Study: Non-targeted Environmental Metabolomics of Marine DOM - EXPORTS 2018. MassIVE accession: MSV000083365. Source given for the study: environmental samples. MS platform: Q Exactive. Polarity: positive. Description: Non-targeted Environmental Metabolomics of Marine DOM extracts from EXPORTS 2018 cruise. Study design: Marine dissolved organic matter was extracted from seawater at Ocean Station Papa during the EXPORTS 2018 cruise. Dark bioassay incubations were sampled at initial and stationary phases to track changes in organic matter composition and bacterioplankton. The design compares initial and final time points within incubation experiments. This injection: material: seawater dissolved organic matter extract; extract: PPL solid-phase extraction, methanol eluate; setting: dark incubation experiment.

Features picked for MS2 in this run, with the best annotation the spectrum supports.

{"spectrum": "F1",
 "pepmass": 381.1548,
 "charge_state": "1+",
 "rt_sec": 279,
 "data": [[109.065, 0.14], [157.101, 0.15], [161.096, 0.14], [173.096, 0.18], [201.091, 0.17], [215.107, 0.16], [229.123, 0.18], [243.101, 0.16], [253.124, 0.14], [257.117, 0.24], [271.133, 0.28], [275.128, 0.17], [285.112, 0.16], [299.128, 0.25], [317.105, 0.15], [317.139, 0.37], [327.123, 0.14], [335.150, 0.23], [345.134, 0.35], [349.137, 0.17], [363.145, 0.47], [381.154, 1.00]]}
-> The ion is C19H25O8+.
Peak assignments: 381.154: C19H25O8+ (precursor) | 363.145: C19H23O7+ (loss of H2O) | 345.134: C19H21O6+ (loss of 2 H2O) | 335.150: C18H23O6+ (loss of CH2O2) | 327.123: C19H19O5+ (loss of 3 H2O) | 317.139: C18H21O5+ (loss of CH2O2 + H2O) | 299.128: C18H19O4+ (loss of CH6O4) | 285.112: C17H17O4+ (loss of C2H8O4) | 275.128: C16H19O4+ | 271.133: C17H19O3+ | 257.117: C16H17O3+ | 243.101: C15H15O3+ | 229.123: C15H17O2+ | 215.107: C14H15O2+ | 201.091: C13H13O2+ | 173.096: C12H13O+ | 161.096: C11H13O+ | 157.101: C12H13+ | 109.065: C7H9O+

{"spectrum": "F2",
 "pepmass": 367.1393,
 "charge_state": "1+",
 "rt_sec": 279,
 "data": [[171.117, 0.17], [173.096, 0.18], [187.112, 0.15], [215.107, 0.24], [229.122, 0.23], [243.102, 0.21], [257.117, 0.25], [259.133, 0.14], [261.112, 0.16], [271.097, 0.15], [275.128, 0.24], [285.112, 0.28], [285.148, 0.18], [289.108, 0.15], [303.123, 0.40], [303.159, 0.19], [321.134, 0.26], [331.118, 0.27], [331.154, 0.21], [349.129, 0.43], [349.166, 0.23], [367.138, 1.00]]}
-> The ion is C18H23O8+.
Peak assignments: 367.138: C18H23O8+ (precursor) | 349.129: C18H21O7+ (loss of H2O) | 331.118: C18H19O6+ (loss of 2 H2O) | 321.134: C17H21O6+ (loss of CH2O2) | 303.123: C17H19O5+ (loss of CH2O2 + H2O) | 289.108: C16H17O5+ (loss of C2H6O3) | 285.112: C17H17O4+ (loss of CH6O4) | 275.128: C16H19O4+ (loss of C2H4O4) | 271.097: C16H15O4+ (loss of C2H8O4) | 261.112: C15H17O4+ | 259.133: C16H19O3+ | 257.117: C16H17O3+ | 243.102: C15H15O3+ | 229.122: C15H17O2+ | 215.107: C14H15O2+ | 187.112: C13H15O+ | 173.096: C12H13O+ | 171.117: C13H15+

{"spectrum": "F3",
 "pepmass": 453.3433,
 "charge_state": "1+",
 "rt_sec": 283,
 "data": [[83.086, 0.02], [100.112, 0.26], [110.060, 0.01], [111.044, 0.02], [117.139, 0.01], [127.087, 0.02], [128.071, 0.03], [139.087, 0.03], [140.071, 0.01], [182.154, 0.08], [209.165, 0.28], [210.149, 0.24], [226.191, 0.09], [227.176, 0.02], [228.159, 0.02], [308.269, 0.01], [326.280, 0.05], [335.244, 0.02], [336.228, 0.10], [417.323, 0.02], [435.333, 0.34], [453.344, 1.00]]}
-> The ion is C24H45N4O4+.
Peak assignments: 453.344: C24H45N4O4+ (precursor) | 435.333: C24H43N4O3+ (loss of H2O) | 417.323: C24H41N4O2+ (loss of 2 H2O) | 336.228: C18H30N3O3+ | 335.244: C18H31N4O2+ | 326.280: C18H36N3O2+ | 228.159: C12H22NO3+ | 227.176: C12H23N2O2+ | 226.191: C12H24N3O+ | 210.149: C12H20NO2+ | 209.165: C12H21N2O+ | 182.154: C11H20NO+ | 139.087: C7H11N2O+ | 128.071: C6H10NO2+ | 127.087: C6H11N2O+ | 111.044: C6H7O2+ | 100.112: C6H14N+ | 83.086: C6H11+

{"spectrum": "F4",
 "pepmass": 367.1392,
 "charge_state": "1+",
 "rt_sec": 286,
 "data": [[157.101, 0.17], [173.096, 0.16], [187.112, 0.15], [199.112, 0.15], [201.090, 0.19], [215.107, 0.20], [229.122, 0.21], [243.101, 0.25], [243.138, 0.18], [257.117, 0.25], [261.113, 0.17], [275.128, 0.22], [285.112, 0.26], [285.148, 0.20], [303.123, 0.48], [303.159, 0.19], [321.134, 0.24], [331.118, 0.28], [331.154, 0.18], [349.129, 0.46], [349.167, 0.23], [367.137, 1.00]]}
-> Likely formula C18H22O8 ([M+H]+, ion C18H23O8+).
Peak assignments: 367.137: C18H23O8+ (precursor) | 349.129: C18H21O7+ (loss of H2O) | 331.118: C18H19O6+ (loss of 2 H2O) | 321.134: C17H21O6+ (loss of CH2O2) | 303.123: C17H19O5+ (loss of CH2O2 + H2O) | 285.112: C17H17O4+ (loss of CH6O4) | 275.128: C16H19O4+ (loss of C2H4O4) | 261.113: C15H17O4+ | 257.117: C16H17O3+ | 243.138: C16H19O2+ | 243.101: C15H15O3+ | 229.122: C15H17O2+ | 215.107: C14H15O2+ | 201.090: C13H13O2+ | 199.112: C14H15O+ | 187.112: C13H15O+ | 173.096: C12H13O+ | 157.101: C12H13+

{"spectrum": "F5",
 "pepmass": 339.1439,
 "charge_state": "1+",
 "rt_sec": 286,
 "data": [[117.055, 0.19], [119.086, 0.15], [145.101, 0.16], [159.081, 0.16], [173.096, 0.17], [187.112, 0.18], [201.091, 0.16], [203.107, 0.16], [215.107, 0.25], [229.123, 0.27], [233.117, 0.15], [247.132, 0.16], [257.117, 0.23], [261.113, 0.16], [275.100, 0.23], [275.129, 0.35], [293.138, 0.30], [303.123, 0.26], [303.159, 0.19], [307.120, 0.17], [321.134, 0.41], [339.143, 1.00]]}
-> Likely formula C17H22O7 ([M+H]+, ion C17H23O7+).
Peak assignments: 339.143: C17H23O7+ (precursor) | 321.134: C17H21O6+ (loss of H2O) | 303.123: C17H19O5+ (loss of 2 H2O) | 293.138: C16H21O5+ (loss of CH2O2) | 275.129: C16H19O4+ (loss of CH2O2 + H2O) | 261.113: C15H17O4+ (loss of C2H6O3) | 257.117: C16H17O3+ (loss of CH6O4) | 247.132: C15H19O3+ (loss of C2H4O4) | 233.117: C14H17O3+ | 229.123: C15H17O2+ | 215.107: C14H15O2+ | 203.107: C13H15O2+ | 201.091: C13H13O2+ | 187.112: C13H15O+ | 173.096: C12H13O+ | 159.081: C11H11O+ | 145.101: C11H13+ | 119.086: C9H11+ | 117.055: C5H9O3+

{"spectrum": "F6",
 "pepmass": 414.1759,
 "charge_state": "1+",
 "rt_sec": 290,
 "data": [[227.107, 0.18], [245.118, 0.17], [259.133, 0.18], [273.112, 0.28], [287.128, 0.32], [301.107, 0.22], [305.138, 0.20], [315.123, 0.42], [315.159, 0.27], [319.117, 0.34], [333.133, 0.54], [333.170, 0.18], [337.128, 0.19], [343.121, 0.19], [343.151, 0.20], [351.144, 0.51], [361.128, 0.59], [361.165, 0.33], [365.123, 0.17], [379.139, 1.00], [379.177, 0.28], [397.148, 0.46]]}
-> Likely formula C19H24O9 ([M+NH4]+, ion C19H28NO9+).
Peak assignments: 379.139: C19H23O8+ (loss of H2O + NH3) | 365.123: C18H21O8+ (loss of CH7NO) | 361.128: C19H21O7+ (loss of 2 H2O + NH3) | 351.144: C18H23O7+ (loss of CH5NO2) | 337.128: C17H21O7+ (loss of C2H7NO2) | 333.133: C18H21O6+ (loss of CH7NO3) | 319.117: C17H19O6+ (loss of C2H9NO3) | 315.123: C18H19O5+ (loss of CH9NO4) | 305.138: C17H21O5+ | 301.107: C17H17O5+ | 287.128: C17H19O4+ | 273.112: C16H17O4+ | 259.133: C16H19O3+ | 245.118: C15H17O3+ | 227.107: C15H15O2+

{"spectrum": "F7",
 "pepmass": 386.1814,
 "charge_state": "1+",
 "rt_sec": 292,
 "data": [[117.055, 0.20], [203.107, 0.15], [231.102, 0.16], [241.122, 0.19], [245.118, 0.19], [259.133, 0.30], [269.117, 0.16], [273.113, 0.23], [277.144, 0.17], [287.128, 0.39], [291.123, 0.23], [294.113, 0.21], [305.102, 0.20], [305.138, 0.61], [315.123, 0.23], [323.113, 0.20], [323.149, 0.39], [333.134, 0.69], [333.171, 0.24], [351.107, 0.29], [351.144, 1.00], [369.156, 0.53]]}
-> Likely formula C18H24O8 ([M+NH4]+, ion C18H28NO8+).
Peak assignments: 351.144: C18H23O7+ (loss of H2O + NH3) | 333.134: C18H21O6+ (loss of 2 H2O + NH3) | 323.149: C17H23O6+ (loss of CH5NO2) | 323.113: C16H19O7+ (loss of C2H9NO) | 315.123: C18H19O5+ (loss of H9NO3) | 305.138: C17H21O5+ (loss of CH7NO3) | 305.102: C16H17O6+ (loss of C2H11NO2) | 291.123: C16H19O5+ (loss of C2H9NO3) | 287.128: C17H19O4+ (loss of CH9NO4) | 277.144: C16H21O4+ | 273.113: C16H17O4+ | 269.117: C17H17O3+ | 259.133: C16H19O3+ | 245.118: C15H17O3+ | 241.122: C16H17O2+ | 203.107: C13H15O2+ | 117.055: C5H9O3+

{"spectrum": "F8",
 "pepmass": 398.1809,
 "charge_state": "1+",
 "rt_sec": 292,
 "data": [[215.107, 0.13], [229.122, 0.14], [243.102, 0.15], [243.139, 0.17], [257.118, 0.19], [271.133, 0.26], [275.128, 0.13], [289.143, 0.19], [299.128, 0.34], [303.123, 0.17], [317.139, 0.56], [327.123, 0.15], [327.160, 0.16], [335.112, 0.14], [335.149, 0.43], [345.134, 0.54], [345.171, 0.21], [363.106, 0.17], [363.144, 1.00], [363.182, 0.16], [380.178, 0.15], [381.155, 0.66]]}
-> Likely formula C19H24O8 ([M+NH4]+, ion C19H28NO8+).
Peak assignments: 381.155: C19H25O8+ (loss of NH3) | 363.144: C19H23O7+ (loss of H2O + NH3) | 345.134: C19H21O6+ (loss of 2 H2O + NH3) | 335.149: C18H23O6+ (loss of CH5NO2) | 335.112: C17H19O7+ (loss of C2H9NO) | 327.123: C19H19O5+ (loss of H9NO3) | 317.139: C18H21O5+ (loss of CH7NO3) | 303.123: C17H19O5+ (loss of C2H9NO3) | 299.128: C18H19O4+ (loss of CH9NO4) | 289.143: C17H21O4+ | 275.128: C16H19O4+ | 271.133: C17H19O3+ | 257.118: C16H17O3+ | 243.139: C16H19O2+ | 229.122: C15H17O2+ | 215.107: C14H15O2+

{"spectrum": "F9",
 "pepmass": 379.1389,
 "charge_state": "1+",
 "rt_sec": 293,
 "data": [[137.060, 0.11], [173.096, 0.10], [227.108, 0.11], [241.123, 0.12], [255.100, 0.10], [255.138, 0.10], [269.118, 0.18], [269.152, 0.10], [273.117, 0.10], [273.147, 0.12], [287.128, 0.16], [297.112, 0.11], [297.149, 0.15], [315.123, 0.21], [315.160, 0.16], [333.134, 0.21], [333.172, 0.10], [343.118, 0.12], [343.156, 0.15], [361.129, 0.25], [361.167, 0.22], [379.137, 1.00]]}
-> The ion is C19H23O8+.
Peak assignments: 379.137: C19H23O8+ (precursor) | 361.129: C19H21O7+ (loss of H2O) | 343.118: C19H19O6+ (loss of 2 H2O) | 333.134: C18H21O6+ (loss of CH2O2) | 315.123: C18H19O5+ (loss of CH2O2 + H2O) | 297.112: C18H17O4+ (loss of CH6O4) | 287.128: C17H19O4+ (loss of C2H4O4) | 269.118: C17H17O3+ | 255.138: C17H19O2+ | 241.123: C16H17O2+ | 173.096: C12H13O+ | 137.060: C8H9O2+

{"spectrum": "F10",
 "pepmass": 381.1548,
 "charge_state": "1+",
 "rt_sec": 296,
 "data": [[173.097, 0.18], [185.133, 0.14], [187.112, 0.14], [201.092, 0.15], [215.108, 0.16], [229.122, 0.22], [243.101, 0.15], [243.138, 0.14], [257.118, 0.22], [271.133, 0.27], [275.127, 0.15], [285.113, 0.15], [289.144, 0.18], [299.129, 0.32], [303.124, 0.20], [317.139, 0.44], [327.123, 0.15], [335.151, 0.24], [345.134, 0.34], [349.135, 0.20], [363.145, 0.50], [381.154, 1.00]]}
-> Likely formula C19H24O8 ([M+H]+, ion C19H25O8+).
Peak assignments: 381.154: C19H25O8+ (precursor) | 363.145: C19H23O7+ (loss of H2O) | 345.134: C19H21O6+ (loss of 2 H2O) | 327.123: C19H19O5+ (loss of 3 H2O) | 317.139: C18H21O5+ (loss of CH2O2 + H2O) | 299.129: C18H19O4+ (loss of CH6O4) | 289.144: C17H21O4+ (loss of C2H4O4) | 285.113: C17H17O4+ (loss of C2H8O4) | 275.127: C16H19O4+ | 271.133: C17H19O3+ | 257.118: C16H17O3+ | 243.138: C16H19O2+ | 229.122: C15H17O2+ | 215.108: C14H15O2+ | 201.092: C13H13O2+ | 187.112: C13H15O+ | 185.133: C14H17+ | 173.097: C12H13O+

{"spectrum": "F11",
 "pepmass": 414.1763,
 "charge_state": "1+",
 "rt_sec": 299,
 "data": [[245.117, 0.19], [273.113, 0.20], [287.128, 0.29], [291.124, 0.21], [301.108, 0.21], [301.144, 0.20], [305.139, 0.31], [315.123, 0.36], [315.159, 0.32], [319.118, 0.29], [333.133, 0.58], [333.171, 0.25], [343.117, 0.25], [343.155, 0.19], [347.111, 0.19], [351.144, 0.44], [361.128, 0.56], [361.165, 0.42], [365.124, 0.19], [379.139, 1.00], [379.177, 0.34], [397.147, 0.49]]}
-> Likely formula C19H24O9 ([M+NH4]+, ion C19H28NO9+).
Peak assignments: 379.139: C19H23O8+ (loss of H2O + NH3) | 365.124: C18H21O8+ (loss of CH7NO) | 361.128: C19H21O7+ (loss of 2 H2O + NH3) | 351.144: C18H23O7+ (loss of CH5NO2) | 343.117: C19H19O6+ (loss of H9NO3) | 333.133: C18H21O6+ (loss of CH7NO3) | 319.118: C17H19O6+ (loss of C2H9NO3) | 315.123: C18H19O5+ (loss of CH9NO4) | 305.139: C17H21O5+ | 301.144: C18H21O4+ | 301.108: C17H17O5+ | 291.124: C16H19O5+ | 287.128: C17H19O4+ | 273.113: C16H17O4+ | 245.117: C15H17O3+

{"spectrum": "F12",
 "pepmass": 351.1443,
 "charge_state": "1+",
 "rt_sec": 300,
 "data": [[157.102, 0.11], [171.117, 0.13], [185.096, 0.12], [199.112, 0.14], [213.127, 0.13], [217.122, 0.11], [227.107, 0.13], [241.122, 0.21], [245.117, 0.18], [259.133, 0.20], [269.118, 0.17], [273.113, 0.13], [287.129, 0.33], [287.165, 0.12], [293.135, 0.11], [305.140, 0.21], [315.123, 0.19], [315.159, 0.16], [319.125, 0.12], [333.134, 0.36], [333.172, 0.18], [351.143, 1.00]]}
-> The ion is C18H23O7+.
Peak assignments: 351.143: C18H23O7+ (precursor) | 333.134: C18H21O6+ (loss of H2O) | 315.123: C18H19O5+ (loss of 2 H2O) | 287.129: C17H19O4+ (loss of CH2O2 + H2O) | 273.113: C16H17O4+ (loss of C2H6O3) | 269.118: C17H17O3+ (loss of CH6O4) | 259.133: C16H19O3+ (loss of C2H4O4) | 245.117: C15H17O3+ | 241.122: C16H17O2+ | 227.107: C15H15O2+ | 217.122: C14H17O2+ | 213.127: C15H17O+ | 199.112: C14H15O+ | 185.096: C13H13O+ | 171.117: C13H15+ | 157.102: C12H13+

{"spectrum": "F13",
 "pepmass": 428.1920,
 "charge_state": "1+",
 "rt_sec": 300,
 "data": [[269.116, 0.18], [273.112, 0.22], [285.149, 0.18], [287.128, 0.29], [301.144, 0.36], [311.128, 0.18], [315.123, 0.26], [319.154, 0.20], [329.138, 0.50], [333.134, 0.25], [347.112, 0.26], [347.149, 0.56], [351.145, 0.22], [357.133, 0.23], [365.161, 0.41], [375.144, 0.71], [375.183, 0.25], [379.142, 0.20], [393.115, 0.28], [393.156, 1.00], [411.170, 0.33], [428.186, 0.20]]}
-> Likely formula C20H26O9 ([M+NH4]+, ion C20H30NO9+).
Peak assignments: 393.156: C20H25O8+ (loss of H2O + NH3) | 375.144: C20H23O7+ (loss of 2 H2O + NH3) | 365.161: C19H25O7+ (loss of CH5NO2) | 357.133: C20H21O6+ (loss of H9NO3) | 351.145: C18H23O7+ (loss of C2H7NO2) | 347.149: C19H23O6+ (loss of CH7NO3) | 347.112: C18H19O7+ (loss of C2H11NO2) | 333.134: C18H21O6+ (loss of C2H9NO3) | 329.138: C19H21O5+ (loss of CH9NO4) | 319.154: C18H23O5+ | 315.123: C18H19O5+ | 311.128: C19H19O4+ | 301.144: C18H21O4+ | 287.128: C17H19O4+ | 285.149: C18H21O3+ | 269.116: C17H17O3+

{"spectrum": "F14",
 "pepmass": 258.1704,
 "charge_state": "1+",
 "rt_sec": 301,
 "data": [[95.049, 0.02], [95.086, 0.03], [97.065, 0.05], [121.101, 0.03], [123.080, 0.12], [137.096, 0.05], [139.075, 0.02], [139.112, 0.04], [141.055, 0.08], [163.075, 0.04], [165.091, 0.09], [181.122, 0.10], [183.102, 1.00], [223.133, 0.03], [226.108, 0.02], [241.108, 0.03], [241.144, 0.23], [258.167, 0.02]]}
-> The ion is C13H24NO4+.
Peak assignments: 258.167: C13H24NO4+ (precursor) | 241.144: C13H21O4+ (loss of NH3) | 183.102: C10H15O3+ (loss of C3H9NO) | 181.122: C11H17O2+ (loss of C2H7NO2) | 165.091: C10H13O2+ (loss of C3H11NO2) | 141.055: C7H9O3+ | 139.112: C9H15O+ | 137.096: C9H13O+ | 97.065: C6H9O+

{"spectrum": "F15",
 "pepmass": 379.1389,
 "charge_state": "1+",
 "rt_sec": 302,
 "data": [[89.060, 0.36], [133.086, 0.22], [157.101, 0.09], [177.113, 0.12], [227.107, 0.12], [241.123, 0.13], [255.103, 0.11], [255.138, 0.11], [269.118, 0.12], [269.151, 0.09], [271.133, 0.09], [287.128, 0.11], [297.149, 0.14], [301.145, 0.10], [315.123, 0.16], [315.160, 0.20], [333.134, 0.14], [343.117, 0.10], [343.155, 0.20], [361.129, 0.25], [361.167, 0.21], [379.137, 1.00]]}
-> The ion is C19H23O8+.
Peak assignments: 379.137: C19H23O8+ (precursor) | 361.129: C19H21O7+ (loss of H2O) | 343.117: C19H19O6+ (loss of 2 H2O) | 333.134: C18H21O6+ (loss of CH2O2) | 315.123: C18H19O5+ (loss of CH2O2 + H2O) | 301.145: C18H21O4+ (loss of CH2O4) | 287.128: C17H19O4+ (loss of C2H4O4) | 271.133: C17H19O3+ | 269.118: C17H17O3+ | 255.138: C17H19O2+ | 241.123: C16H17O2+ | 227.107: C15H15O2+ | 177.113: C8H17O4+ | 157.101: C12H13+ | 133.086: C6H13O3+ | 89.060: C4H9O2+

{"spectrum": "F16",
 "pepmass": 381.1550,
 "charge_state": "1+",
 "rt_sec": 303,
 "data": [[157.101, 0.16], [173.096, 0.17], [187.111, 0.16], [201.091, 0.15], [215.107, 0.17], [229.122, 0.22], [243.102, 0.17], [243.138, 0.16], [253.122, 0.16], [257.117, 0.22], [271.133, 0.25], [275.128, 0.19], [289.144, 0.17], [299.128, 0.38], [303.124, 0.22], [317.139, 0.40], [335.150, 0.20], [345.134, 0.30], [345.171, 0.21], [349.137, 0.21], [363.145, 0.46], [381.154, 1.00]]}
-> The ion is C19H25O8+.
Peak assignments: 381.154: C19H25O8+ (precursor) | 363.145: C19H23O7+ (loss of H2O) | 345.134: C19H21O6+ (loss of 2 H2O) | 335.150: C18H23O6+ (loss of CH2O2) | 317.139: C18H21O5+ (loss of CH2O2 + H2O) | 303.124: C17H19O5+ (loss of C2H6O3) | 299.128: C18H19O4+ (loss of CH6O4) | 289.144: C17H21O4+ (loss of C2H4O4) | 275.128: C16H19O4+ | 271.133: C17H19O3+ | 257.117: C16H17O3+ | 253.122: C17H17O2+ | 243.138: C16H19O2+ | 243.102: C15H15O3+ | 229.122: C15H17O2+ | 215.107: C14H15O2+ | 201.091: C13H13O2+ | 187.111: C13H15O+ | 173.096: C12H13O+ | 157.101: C12H13+

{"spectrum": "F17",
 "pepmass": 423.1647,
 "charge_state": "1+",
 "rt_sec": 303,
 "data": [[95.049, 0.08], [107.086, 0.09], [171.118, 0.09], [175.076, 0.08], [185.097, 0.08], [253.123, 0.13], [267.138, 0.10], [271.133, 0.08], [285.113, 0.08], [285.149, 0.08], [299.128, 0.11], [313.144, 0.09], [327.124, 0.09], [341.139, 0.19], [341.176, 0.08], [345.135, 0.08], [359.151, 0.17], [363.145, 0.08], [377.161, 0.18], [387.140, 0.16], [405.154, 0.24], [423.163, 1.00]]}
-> Likely formula C21H26O9 ([M+H]+, ion C21H27O9+).
Peak assignments: 423.163: C21H27O9+ (precursor) | 405.154: C21H25O8+ (loss of H2O) | 341.139: C20H21O5+ (loss of CH6O4) | 313.144: C19H21O4+ | 299.128: C18H19O4+ | 285.149: C18H21O3+ | 285.113: C17H17O4+ | 271.133: C17H19O3+ | 267.138: C18H19O2+ | 253.123: C17H17O2+ | 185.097: C13H13O+ | 175.076: C11H11O2+ | 171.118: C13H15+ | 107.086: C8H11+ | 95.049: C6H7O+

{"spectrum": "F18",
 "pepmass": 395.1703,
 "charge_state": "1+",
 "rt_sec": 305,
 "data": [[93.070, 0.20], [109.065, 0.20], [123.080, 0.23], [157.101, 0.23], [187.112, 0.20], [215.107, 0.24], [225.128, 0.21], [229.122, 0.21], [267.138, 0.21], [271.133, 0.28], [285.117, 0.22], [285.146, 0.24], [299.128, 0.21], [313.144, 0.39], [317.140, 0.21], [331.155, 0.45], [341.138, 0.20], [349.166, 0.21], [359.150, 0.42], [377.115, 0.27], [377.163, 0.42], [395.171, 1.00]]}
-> Likely formula C20H26O8 ([M+H]+, ion C20H27O8+).
Peak assignments: 395.171: C20H27O8+ (precursor) | 359.150: C20H23O6+ (loss of 2 H2O) | 341.138: C20H21O5+ (loss of 3 H2O) | 331.155: C19H23O5+ (loss of CH2O2 + H2O) | 313.144: C19H21O4+ (loss of CH6O4) | 299.128: C18H19O4+ (loss of C2H8O4) | 271.133: C17H19O3+ | 267.138: C18H19O2+ | 229.122: C15H17O2+ | 225.128: C16H17O+ | 215.107: C14H15O2+ | 187.112: C13H15O+ | 157.101: C12H13+ | 109.065: C7H9O+ | 93.070: C7H9+

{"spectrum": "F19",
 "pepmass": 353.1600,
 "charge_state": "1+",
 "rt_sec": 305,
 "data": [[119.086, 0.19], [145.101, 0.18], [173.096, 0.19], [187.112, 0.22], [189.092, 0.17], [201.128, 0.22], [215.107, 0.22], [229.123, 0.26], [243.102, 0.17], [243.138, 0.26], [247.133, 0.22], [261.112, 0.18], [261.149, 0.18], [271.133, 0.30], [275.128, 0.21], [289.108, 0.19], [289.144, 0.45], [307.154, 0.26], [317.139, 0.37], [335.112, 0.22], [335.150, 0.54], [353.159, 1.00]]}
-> Likely formula C18H24O7 ([M+H]+, ion C18H25O7+).
Peak assignments: 353.159: C18H25O7+ (precursor) | 335.150: C18H23O6+ (loss of H2O) | 317.139: C18H21O5+ (loss of 2 H2O) | 307.154: C17H23O5+ (loss of CH2O2) | 289.144: C17H21O4+ (loss of CH2O2 + H2O) | 275.128: C16H19O4+ (loss of C2H6O3) | 271.133: C17H19O3+ (loss of CH6O4) | 261.149: C16H21O3+ (loss of C2H4O4) | 261.112: C15H17O4+ (loss of C3H8O3) | 247.133: C15H19O3+ | 243.138: C16H19O2+ | 243.102: C15H15O3+ | 229.123: C15H17O2+ | 215.107: C14H15O2+ | 201.128: C14H17O+ | 189.092: C12H13O2+ | 187.112: C13H15O+ | 173.096: C12H13O+ | 145.101: C11H13+ | 119.086: C9H11+
Ranked candidates for C18H24O7 [M+H]+: CC1C(=O)OC2CC34C5CC(C(C)(C)C)C3C(O)OC4(C(=O)O5)C21O, p=0.09 | CC(O)C1OC(=O)CC2C1CC1OC(=O)C3(C)C(O)C4OC4C2(C)C13 (in silico), p=0.04 | CC(C)C1OC(=O)C2C1C(O)C1OC(=O)C3(C)C(O)C4OC4C2(C)C13 (in silico), p=0.03 | other, p=0.84

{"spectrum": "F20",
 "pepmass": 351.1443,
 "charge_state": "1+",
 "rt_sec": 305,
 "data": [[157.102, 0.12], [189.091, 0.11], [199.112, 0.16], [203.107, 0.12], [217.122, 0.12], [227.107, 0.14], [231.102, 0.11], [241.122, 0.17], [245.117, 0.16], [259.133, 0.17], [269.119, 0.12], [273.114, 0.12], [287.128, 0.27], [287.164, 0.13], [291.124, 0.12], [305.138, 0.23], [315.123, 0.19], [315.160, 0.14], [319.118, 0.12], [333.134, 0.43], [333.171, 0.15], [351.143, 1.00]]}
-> The ion is C18H23O7+.
Peak assignments: 351.143: C18H23O7+ (precursor) | 333.134: C18H21O6+ (loss of H2O) | 319.118: C17H19O6+ (loss of CH4O) | 315.123: C18H19O5+ (loss of 2 H2O) | 305.138: C17H21O5+ (loss of CH2O2) | 287.128: C17H19O4+ (loss of CH2O2 + H2O) | 259.133: C16H19O3+ (loss of C2H4O4) | 245.117: C15H17O3+ | 241.122: C16H17O2+ | 231.102: C14H15O3+ | 227.107: C15H15O2+ | 217.122: C14H17O2+ | 203.107: C13H15O2+ | 199.112: C14H15O+ | 189.091: C12H13O2+ | 157.102: C12H13+

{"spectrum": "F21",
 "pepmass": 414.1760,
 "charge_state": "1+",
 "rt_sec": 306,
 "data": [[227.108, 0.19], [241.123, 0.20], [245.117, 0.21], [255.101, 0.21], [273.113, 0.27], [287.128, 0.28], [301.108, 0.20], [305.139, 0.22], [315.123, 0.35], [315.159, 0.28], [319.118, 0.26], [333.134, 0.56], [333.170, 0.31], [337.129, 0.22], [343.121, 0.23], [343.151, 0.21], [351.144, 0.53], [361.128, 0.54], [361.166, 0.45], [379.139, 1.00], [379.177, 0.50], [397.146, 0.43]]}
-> Likely formula C19H24O9 ([M+NH4]+, ion C19H28NO9+).
Peak assignments: 379.139: C19H23O8+ (loss of H2O + NH3) | 361.128: C19H21O7+ (loss of 2 H2O + NH3) | 351.144: C18H23O7+ (loss of CH5NO2) | 337.129: C17H21O7+ (loss of C2H7NO2) | 333.134: C18H21O6+ (loss of CH7NO3) | 319.118: C17H19O6+ (loss of C2H9NO3) | 315.123: C18H19O5+ (loss of CH9NO4) | 305.139: C17H21O5+ | 301.108: C17H17O5+ | 287.128: C17H19O4+ | 273.113: C16H17O4+ | 255.101: C16H15O3+ | 245.117: C15H17O3+ | 241.123: C16H17O2+ | 227.108: C15H15O2+

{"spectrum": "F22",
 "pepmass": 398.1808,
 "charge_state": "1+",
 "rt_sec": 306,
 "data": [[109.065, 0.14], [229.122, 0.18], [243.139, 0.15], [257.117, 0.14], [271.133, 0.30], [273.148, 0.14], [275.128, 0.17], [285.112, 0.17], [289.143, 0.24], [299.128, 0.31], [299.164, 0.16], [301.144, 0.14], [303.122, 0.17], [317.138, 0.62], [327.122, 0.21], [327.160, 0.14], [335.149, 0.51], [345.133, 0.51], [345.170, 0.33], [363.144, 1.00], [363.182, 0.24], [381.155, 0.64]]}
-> The ion is C19H28NO8+.
Peak assignments: 381.155: C19H25O8+ (loss of NH3) | 363.144: C19H23O7+ (loss of H2O + NH3) | 345.133: C19H21O6+ (loss of 2 H2O + NH3) | 335.149: C18H23O6+ (loss of CH5NO2) | 327.122: C19H19O5+ (loss of H9NO3) | 317.138: C18H21O5+ (loss of CH7NO3) | 303.122: C17H19O5+ (loss of C2H9NO3) | 301.144: C18H21O4+ (loss of CH7NO4) | 299.128: C18H19O4+ (loss of CH9NO4) | 289.143: C17H21O4+ | 285.112: C17H17O4+ | 275.128: C16H19O4+ | 273.148: C17H21O3+ | 271.133: C17H19O3+ | 257.117: C16H17O3+ | 229.122: C15H17O2+ | 109.065: C7H9O+

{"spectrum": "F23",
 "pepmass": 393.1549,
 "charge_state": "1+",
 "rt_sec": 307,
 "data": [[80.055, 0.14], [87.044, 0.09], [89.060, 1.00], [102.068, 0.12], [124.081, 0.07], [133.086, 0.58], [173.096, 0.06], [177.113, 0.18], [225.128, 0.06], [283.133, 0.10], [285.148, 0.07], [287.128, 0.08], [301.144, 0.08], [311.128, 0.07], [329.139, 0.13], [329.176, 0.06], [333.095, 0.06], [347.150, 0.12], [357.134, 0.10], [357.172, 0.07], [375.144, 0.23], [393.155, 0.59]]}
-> The ion is C20H25O8+.
Peak assignments: 393.155: C20H25O8+ (precursor) | 375.144: C20H23O7+ (loss of H2O) | 357.134: C20H21O6+ (loss of 2 H2O) | 347.150: C19H23O6+ (loss of CH2O2) | 329.139: C19H21O5+ (loss of CH2O2 + H2O) | 311.128: C19H19O4+ (loss of CH6O4) | 301.144: C18H21O4+ (loss of C2H4O4) | 287.128: C17H19O4+ | 285.148: C18H21O3+ | 283.133: C18H19O3+ | 225.128: C16H17O+ | 177.113: C8H17O4+ | 173.096: C12H13O+ | 133.086: C6H13O3+ | 89.060: C4H9O2+ | 87.044: C4H7O2+

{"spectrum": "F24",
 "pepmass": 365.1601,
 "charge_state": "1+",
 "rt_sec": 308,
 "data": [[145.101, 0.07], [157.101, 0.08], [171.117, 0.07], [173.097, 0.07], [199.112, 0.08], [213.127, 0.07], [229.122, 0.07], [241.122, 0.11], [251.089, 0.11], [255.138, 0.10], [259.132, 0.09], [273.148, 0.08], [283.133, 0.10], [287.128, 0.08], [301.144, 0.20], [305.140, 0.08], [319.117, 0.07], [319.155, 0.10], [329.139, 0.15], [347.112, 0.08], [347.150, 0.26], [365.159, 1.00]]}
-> The ion is C19H25O7+.
Peak assignments: 365.159: C19H25O7+ (precursor) | 347.150: C19H23O6+ (loss of H2O) | 329.139: C19H21O5+ (loss of 2 H2O) | 319.117: C17H19O6+ (loss of C2H6O) | 301.144: C18H21O4+ (loss of CH2O2 + H2O) | 287.128: C17H19O4+ (loss of C2H6O3) | 283.133: C18H19O3+ (loss of CH6O4) | 273.148: C17H21O3+ (loss of C2H4O4) | 259.132: C16H19O3+ | 255.138: C17H19O2+ | 241.122: C16H17O2+ | 229.122: C15H17O2+ | 213.127: C15H17O+ | 199.112: C14H15O+ | 173.097: C12H13O+ | 171.117: C13H15+ | 157.101: C12H13+ | 145.101: C11H13+

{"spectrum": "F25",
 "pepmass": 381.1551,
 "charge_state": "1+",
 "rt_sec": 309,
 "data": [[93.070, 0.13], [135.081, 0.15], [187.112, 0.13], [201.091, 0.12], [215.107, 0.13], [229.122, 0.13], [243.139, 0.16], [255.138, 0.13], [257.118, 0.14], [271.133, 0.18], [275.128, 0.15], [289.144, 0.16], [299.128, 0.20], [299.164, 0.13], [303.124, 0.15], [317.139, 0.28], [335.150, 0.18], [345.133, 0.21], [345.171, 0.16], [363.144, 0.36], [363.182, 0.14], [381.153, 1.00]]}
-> The ion is C19H25O8+.
Peak assignments: 381.153: C19H25O8+ (precursor) | 363.144: C19H23O7+ (loss of H2O) | 345.133: C19H21O6+ (loss of 2 H2O) | 317.139: C18H21O5+ (loss of CH2O2 + H2O) | 303.124: C17H19O5+ (loss of C2H6O3) | 299.128: C18H19O4+ (loss of CH6O4) | 289.144: C17H21O4+ (loss of C2H4O4) | 275.128: C16H19O4+ | 271.133: C17H19O3+ | 257.118: C16H17O3+ | 255.138: C17H19O2+ | 243.139: C16H19O2+ | 229.122: C15H17O2+ | 215.107: C14H15O2+ | 201.091: C13H13O2+ | 187.112: C13H15O+ | 135.081: C9H11O+ | 93.070: C7H9+
